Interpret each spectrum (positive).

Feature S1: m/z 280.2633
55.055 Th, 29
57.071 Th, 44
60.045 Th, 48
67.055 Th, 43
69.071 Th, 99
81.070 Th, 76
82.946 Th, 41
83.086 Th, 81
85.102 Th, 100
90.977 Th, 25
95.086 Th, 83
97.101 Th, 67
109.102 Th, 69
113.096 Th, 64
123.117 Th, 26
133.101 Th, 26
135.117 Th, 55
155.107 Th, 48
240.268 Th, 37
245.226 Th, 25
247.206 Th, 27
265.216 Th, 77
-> Composition C18H34NO+; not identified further. tR 301 s.
Assigned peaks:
55.055: C4H7+
57.071: C4H9+
60.045: C2H6NO+
67.055: C5H7+
69.071: C5H9+
81.070: C6H9+
83.086: C6H11+
85.102: C6H13+
95.086: C7H11+
97.101: C7H13+
109.102: C8H13+
113.096: C7H13O+
123.117: C9H15+
133.101: C10H13+
135.117: C10H15+

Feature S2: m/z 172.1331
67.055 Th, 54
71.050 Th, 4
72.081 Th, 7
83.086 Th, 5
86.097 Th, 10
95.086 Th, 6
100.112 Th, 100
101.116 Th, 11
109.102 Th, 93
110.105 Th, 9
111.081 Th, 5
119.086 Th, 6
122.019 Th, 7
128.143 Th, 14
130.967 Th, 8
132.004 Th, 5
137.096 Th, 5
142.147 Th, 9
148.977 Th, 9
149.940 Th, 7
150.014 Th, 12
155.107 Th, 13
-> Composition C9H18NO2+; not identified further. tR 304 s.
Assigned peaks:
67.055: C5H7+
71.050: C4H7O+
83.086: C6H11+
95.086: C7H11+
109.102: C8H13+
111.081: C7H11O+
119.086: C9H11+
137.096: C9H13O+
155.107: C9H15O2+

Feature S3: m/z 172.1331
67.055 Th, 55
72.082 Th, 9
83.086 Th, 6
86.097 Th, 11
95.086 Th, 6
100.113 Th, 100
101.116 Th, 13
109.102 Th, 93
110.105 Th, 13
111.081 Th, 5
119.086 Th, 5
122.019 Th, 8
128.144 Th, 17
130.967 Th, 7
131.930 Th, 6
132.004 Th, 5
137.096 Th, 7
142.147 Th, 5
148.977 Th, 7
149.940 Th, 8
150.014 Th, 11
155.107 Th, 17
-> Composition C9H18NO2+; not identified further. tR 314 s.
Assigned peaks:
67.055: C5H7+
83.086: C6H11+
95.086: C7H11+
109.102: C8H13+
111.081: C7H11O+
119.086: C9H11+
137.096: C9H13O+
155.107: C9H15O2+

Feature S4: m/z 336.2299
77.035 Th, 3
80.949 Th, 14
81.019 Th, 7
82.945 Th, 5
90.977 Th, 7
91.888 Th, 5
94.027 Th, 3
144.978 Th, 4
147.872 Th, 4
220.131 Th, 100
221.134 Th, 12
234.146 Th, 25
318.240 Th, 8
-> Not annotated. tR 317 s.

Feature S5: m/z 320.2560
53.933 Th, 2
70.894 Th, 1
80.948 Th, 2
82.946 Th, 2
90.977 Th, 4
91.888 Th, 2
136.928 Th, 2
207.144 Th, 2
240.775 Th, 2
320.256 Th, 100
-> Unknown. tR 317 s.

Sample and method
Acquired on: Q Exactive
Study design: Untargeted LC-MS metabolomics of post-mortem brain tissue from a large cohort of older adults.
Sample: run type: blank
Title: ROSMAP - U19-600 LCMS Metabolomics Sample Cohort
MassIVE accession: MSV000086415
